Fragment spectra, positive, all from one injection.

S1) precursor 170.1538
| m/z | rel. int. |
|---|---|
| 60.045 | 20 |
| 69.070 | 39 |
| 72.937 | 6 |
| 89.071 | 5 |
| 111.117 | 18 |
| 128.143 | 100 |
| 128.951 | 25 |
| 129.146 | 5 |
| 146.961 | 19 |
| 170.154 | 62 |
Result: The ion is C10H20NO+. Eluted at 13.8 min.

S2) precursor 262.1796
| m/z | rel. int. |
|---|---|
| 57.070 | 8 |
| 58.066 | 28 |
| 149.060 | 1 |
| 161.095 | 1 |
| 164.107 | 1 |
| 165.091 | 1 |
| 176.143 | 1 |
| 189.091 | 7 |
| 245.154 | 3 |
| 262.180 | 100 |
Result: The ion is C16H24NO2+. Eluted at 13.8 min.

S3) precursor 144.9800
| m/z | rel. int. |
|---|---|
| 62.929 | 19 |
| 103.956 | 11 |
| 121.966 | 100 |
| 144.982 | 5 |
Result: Unassigned. Eluted at 11.2 min.

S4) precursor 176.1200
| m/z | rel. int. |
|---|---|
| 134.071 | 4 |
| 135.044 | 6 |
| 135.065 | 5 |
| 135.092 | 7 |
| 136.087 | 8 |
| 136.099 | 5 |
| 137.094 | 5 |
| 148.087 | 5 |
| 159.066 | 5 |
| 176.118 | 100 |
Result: The ion is C10H14N3+. Eluted at 13.8 min.

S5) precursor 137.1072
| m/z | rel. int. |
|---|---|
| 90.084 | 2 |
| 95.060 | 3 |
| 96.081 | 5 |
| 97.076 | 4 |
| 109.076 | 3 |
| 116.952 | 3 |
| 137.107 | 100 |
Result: The ion is C8H13N2+. Eluted at 13.7 min.

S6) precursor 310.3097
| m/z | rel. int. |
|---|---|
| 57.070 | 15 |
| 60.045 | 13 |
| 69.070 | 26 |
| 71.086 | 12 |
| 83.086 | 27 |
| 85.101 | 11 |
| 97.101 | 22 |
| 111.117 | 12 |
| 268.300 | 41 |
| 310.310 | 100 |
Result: The ion is C20H40NO+. Eluted at 13.9 min.
Structure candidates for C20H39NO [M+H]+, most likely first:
- 0.30 N-[(Z)-octadec-9-enyl]acetamide, CCCCCCCCC=CCCCCCCCCNC(C)=O
- 0.70 something else

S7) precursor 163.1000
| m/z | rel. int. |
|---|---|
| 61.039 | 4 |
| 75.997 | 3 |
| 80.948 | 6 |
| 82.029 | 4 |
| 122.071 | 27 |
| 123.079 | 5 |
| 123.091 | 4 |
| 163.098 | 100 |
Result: The ion is C8H11N4+. Eluted at 13.7 min.

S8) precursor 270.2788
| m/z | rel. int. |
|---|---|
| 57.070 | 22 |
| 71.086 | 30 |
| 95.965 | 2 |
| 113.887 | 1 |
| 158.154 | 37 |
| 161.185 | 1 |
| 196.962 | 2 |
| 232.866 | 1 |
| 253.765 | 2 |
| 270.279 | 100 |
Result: Ion C17H36NO+, likely [M+H]+ of C17H35NO; structure open. Eluted at 10.8 min.
Structure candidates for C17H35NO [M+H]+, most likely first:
- 0.15 N,N-bis(2-ethylhexyl)formamide, CCCCC(CC)CN(C=O)CC(CC)CCCC
- 0.06 N,N-dioctylformamide, CCCCCCCCN(C=O)CCCCCCCC
- 0.04 N-octylnonanamide, CCCCCCCCNC(=O)CCCCCCCC
- 0.75 something else

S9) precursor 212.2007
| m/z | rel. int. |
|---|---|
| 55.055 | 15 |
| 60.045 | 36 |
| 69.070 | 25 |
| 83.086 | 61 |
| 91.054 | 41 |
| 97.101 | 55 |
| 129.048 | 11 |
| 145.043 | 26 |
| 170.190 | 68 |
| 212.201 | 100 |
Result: The ion is C13H26NO+. Eluted at 13.8 min.

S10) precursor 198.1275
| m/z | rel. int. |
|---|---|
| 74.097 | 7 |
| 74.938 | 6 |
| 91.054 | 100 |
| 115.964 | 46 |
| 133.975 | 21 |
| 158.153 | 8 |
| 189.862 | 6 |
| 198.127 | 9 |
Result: The ion is C14H16N+. Class: Benzene and substituted derivatives. Eluted at 13.3 min.

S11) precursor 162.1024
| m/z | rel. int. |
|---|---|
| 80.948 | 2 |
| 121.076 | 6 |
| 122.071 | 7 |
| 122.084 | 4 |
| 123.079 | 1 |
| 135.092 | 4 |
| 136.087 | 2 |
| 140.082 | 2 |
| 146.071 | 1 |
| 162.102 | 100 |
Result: The ion is C9H12N3+. Eluted at 13.8 min.

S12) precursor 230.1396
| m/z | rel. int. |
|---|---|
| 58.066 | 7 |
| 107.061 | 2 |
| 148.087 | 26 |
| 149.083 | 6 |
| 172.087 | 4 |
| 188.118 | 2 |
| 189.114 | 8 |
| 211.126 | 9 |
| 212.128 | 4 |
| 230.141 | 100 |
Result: The ion is C12H16N5+. Class: Diazines. Eluted at 13.8 min.

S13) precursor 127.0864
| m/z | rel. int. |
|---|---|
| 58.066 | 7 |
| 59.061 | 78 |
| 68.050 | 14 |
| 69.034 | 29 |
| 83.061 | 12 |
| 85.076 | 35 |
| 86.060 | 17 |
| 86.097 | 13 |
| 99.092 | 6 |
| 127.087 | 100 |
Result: The ion is C6H11N2O+. Eluted at 13.7 min.

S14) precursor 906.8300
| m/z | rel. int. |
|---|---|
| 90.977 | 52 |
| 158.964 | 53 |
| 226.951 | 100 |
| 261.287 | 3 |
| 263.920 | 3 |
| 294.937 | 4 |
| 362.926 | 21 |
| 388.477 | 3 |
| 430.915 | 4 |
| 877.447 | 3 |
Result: Not annotated. Eluted at 13.8 min.

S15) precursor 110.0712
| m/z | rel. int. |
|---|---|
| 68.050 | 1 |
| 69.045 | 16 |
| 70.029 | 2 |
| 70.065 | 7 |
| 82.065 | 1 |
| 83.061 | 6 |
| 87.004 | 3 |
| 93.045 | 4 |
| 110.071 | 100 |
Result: The ion is C5H8N3+. Eluted at 13.7 min.

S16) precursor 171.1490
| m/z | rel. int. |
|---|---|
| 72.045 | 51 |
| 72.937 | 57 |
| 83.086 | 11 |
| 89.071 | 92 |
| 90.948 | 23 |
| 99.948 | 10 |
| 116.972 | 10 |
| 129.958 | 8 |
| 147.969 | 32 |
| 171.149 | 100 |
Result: Ion C9H19N2O+, likely [M+H]+ of C9H18N2O; structure open. Eluted at 11.2 min.
Structure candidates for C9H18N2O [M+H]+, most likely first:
- 0.29 3-Cyclohexyl-1,1-dimethylurea, CN(C)C(=O)NC1CCCCC1
- 0.71 something else

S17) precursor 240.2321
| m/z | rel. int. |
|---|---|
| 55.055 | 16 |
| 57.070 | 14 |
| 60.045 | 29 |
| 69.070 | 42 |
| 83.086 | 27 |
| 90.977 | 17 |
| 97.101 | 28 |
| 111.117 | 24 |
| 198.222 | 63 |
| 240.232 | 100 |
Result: The ion is C15H30NO+. Eluted at 13.8 min.

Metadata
Mass spectrometer: Q Exactive
Run type: blank
Study: Fecal characterization test dataset
